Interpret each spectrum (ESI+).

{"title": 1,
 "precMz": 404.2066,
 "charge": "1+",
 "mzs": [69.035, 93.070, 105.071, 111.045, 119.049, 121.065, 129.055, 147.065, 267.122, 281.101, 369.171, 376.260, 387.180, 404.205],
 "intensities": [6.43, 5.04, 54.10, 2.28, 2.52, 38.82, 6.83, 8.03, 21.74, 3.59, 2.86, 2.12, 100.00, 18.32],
 "ion": ["", "C7H9+", "C8H9+", "", "", "C8H9O+", "C6H9O3+", "C6H11O4+", "C14H19O5+", "", "", "", "C22H27O6+ (loss of NH3)", "C22H30NO6+ precursor"]}
Assignment: Likely formula C22H26O6 ([M+NH4]+, ion C22H30NO6+). It comes off at 33 s.
Possible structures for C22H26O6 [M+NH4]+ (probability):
0.47 Cc1ccc(C2OC3COC(c4ccc(C)cc4)OC3C(C(O)CO)O2)cc1
0.06 Cc1cccc(C2OC3COC(c4cccc(C)c4)OC3C(C(O)CO)O2)c1
0.05 Cc1ccccc1C1OC2COC(c3ccccc3C)OC2C(C(O)CO)O1
0.04 Cc1ccc(C2OCC(C3OC(c4ccc(C)cc4)OC3C(O)CO)O2)cc1
0.38 not listed

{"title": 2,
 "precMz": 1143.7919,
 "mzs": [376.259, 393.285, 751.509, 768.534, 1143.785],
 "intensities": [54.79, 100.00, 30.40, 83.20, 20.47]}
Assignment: Not annotated. It comes off at 37 s.

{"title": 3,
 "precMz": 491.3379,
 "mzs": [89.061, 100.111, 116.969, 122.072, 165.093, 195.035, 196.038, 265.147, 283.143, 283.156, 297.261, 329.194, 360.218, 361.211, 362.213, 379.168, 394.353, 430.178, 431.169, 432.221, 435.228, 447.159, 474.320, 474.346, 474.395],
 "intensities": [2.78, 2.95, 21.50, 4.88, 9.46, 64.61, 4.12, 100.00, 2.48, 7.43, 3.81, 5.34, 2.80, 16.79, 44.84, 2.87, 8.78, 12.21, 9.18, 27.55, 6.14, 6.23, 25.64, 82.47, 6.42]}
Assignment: Unassigned. It comes off at 69 s.

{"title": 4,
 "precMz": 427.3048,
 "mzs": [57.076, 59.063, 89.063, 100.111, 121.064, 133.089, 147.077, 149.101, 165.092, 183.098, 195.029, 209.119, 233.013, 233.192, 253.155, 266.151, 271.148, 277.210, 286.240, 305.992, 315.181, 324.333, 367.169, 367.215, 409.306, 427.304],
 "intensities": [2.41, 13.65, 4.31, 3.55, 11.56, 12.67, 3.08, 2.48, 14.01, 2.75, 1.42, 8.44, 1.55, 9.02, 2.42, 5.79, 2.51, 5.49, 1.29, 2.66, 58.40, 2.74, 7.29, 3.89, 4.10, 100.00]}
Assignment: Unknown. It comes off at 74 s.

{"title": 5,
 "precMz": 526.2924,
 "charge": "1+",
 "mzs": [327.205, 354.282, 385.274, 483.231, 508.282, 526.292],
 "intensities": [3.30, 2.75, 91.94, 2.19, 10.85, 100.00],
 "ion": ["", "", "C25H37O3+", "", "C27H43NO6P+ (loss of H2O)", "C27H45NO7P+ precursor"]}
Assignment: lysophosphatidylethanolamine; LPE 22:6; C27H44NO7P; [M+H]+. The chain is known only by its carbons and double bonds. It comes off at 85 s.

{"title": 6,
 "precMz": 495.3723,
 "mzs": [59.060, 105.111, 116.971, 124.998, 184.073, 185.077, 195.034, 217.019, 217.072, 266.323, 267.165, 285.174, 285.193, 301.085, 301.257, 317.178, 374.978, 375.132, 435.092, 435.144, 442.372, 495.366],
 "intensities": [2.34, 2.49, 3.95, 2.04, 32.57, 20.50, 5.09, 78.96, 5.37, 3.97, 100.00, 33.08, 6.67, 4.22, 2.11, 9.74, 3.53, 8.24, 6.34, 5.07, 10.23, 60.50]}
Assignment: Unknown. It comes off at 92 s.

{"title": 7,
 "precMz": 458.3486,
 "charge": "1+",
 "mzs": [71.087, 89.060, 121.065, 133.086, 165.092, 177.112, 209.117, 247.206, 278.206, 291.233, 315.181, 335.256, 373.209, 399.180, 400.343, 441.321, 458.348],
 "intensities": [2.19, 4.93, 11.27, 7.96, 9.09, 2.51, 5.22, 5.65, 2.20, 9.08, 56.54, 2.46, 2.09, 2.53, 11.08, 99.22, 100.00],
 "ion": ["", "", "C8H9O+", "", "C10H13O2+", "", "C12H17O3+", "C17H27O+", "", "", "C16H27O6+", "", "", "", "C23H46NO4+ (loss of C2H2O2)", "C25H45O6+ (loss of NH3)", "C25H48NO6+ precursor"]}
Assignment: Likely formula C25H44O6 ([M+NH4]+, ion C25H48NO6+). Class: Benzene and substituted derivatives. It comes off at 95 s.
Possible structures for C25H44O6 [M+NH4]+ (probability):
0.50 CCCCCCC(C)(C)c1ccc(OCCOCCOCCOCCOCCO)cc1
0.06 CCCCCCCCCc1ccc(OCCOCCOCCOCCOCCO)cc1
0.04 CCC(C)CCC(CC)c1ccc(OCCOCCOCCOCCOCCO)cc1
0.04 CCCCCC(C)(CC)c1ccc(OCCOCCOCCOCCOCCO)cc1
0.36 not listed

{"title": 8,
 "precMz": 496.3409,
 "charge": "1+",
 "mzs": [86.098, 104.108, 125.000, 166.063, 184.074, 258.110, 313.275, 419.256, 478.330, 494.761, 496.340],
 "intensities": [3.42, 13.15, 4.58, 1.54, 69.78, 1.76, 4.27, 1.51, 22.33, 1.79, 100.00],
 "ion": ["C5H12N+", "C5H14NO+", "C2H6O4P+", "", "C5H15NO4P+", "", "C19H37O3+", "", "C24H49NO6P+ (loss of H2O)", "", "C24H51NO7P+ precursor"]}
Assignment: Fragments are those of a lysophosphatidylcholine. Mass fits LPC 16:0, C24H50NO7P, as [M+H]+. Branching and the place of the chain on the backbone are not determined. It comes off at 99 s.

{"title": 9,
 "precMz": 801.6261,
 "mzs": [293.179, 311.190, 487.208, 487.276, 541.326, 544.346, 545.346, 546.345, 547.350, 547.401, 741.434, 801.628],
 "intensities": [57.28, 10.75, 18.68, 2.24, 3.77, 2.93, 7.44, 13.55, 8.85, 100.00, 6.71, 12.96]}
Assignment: Unassigned. It comes off at 103 s.

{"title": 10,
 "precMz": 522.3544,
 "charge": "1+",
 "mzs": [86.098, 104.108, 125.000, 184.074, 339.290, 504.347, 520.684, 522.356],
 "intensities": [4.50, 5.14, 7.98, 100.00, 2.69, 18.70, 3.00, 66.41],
 "ion": ["", "C5H14NO+", "C2H6O4P+", "C5H15NO4P+", "", "C26H51NO6P+ (loss of H2O)", "", "C26H53NO7P+ precursor"]}
Assignment: Level 3: LPC 18:1 | C26H52NO7P | [M+H]+. It comes off at 108 s.

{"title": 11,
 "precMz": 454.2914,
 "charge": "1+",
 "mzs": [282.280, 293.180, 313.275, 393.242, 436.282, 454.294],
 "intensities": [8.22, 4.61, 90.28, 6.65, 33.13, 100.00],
 "ion": ["C18H36NO+", "", "C19H37O3+", "C19H38O6P+ (loss of C2H7NO)", "C21H43NO6P+ (loss of H2O)", "C21H45NO7P+ precursor"]}
Assignment: Level 3: LPE 16:0 | C21H44NO7P | [M+H]+. It comes off at 110 s.

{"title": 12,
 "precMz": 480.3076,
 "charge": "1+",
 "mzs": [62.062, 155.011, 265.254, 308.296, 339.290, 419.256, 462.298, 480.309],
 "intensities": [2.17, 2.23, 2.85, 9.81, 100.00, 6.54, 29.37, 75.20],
 "ion": ["", "", "", "C20H38NO+", "C21H39O3+", "C21H40O6P+ (loss of C2H7NO)", "C23H45NO6P+ (loss of H2O)", "C23H47NO7P+ precursor"]}
Assignment: Fragments are those of a lysophosphatidylethanolamine. Mass fits LPE 18:1, C23H46NO7P, as [M+H]+. It comes off at 117 s.

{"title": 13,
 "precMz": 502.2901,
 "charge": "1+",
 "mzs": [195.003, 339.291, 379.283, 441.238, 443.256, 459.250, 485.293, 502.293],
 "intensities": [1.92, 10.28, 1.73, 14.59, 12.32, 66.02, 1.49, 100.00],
 "ion": ["C3H9NaO6P+", "C21H39O3+", "C21H40NaO4+", "C21H39NaO6P+ (loss of C2H7NO)", "", "C21H41NaO7P+ (loss of C2H5N)", "", "C23H46NNaO7P+ precursor"]}
Assignment: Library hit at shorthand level: LPE 18:1 | C23H46NO7P | [M+Na]+. Double-bond position and branching are not determined. (lysophosphatidylethanolamine). It comes off at 117 s.

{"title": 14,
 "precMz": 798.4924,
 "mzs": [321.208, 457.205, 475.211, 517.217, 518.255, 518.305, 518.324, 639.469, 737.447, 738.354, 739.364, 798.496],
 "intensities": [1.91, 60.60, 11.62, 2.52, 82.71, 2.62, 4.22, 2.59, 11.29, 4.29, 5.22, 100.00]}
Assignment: Unassigned. It comes off at 121 s.

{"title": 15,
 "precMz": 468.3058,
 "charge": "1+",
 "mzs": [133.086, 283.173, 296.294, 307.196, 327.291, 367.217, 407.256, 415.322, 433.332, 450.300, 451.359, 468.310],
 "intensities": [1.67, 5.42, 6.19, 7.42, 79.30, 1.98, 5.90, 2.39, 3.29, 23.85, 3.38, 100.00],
 "ion": ["", "", "C19H38NO+", "", "C20H39O3+", "", "C20H40O6P+ (loss of C2H7NO)", "", "", "C22H45NO6P+ (loss of H2O)", "", "C22H47NO7P+ precursor"]}
Assignment: Level 3: LPE 17:0 | C22H46NO7P | [M+H]+. Branching and the place of the chain on the backbone are not determined. It comes off at 124 s.

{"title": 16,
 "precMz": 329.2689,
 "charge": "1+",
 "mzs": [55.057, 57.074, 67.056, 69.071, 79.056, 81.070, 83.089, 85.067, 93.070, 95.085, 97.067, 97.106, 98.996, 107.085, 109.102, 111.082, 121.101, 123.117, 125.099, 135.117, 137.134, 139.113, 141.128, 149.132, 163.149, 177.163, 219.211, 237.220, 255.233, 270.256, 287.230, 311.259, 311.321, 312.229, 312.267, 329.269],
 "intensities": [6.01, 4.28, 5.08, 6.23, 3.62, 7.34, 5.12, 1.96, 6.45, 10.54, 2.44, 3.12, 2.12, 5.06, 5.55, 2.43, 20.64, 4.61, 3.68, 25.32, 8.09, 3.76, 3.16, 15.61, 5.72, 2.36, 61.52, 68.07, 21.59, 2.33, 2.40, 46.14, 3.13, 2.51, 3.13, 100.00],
 "ion": ["", "", "", "C5H9+", "", "C6H9+", "", "", "C7H9+", "C7H11+", "", "", "", "C8H11+", "C8H13+", "", "C9H13+", "C9H15+", "", "C10H15+", "C10H17+", "C9H15O+", "C9H17O+", "C11H17+", "C12H19+", "", "C16H27+", "C16H29O+ (loss of C3H8O3)", "C16H31O2+ (loss of C3H6O2)", "", "", "C19H35O3+ (loss of H2O)", "", "", "", "C19H37O4+ precursor"]}
Assignment: Likely formula C19H36O4 ([M+H]+, ion C19H37O4+). Class: Glycerolipids. It comes off at 127 s.

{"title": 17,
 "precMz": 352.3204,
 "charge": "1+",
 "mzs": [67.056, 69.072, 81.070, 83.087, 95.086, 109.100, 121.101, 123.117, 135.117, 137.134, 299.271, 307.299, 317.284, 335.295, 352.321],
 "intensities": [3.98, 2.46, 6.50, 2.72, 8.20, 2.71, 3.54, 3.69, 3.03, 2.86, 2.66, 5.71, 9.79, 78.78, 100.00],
 "ion": ["", "", "C6H9+", "", "C7H11+", "", "C9H13+", "C9H15+", "", "", "", "C21H39O+ (loss of CH3NO)", "C22H37O+ (loss of H2O + NH3)", "C22H39O2+ (loss of NH3)", "C22H42NO2+ precursor"]}
Assignment: Ion formula C22H42NO2+; adduct and structure open. It comes off at 133 s.

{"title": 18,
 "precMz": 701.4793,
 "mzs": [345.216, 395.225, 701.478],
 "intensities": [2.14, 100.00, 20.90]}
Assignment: Unassigned. It comes off at 144 s.

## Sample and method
Source: Homo sapiens
Sample: strain: HepG2; method: positive mode QTOF; material: cultured liver cells
Dataset: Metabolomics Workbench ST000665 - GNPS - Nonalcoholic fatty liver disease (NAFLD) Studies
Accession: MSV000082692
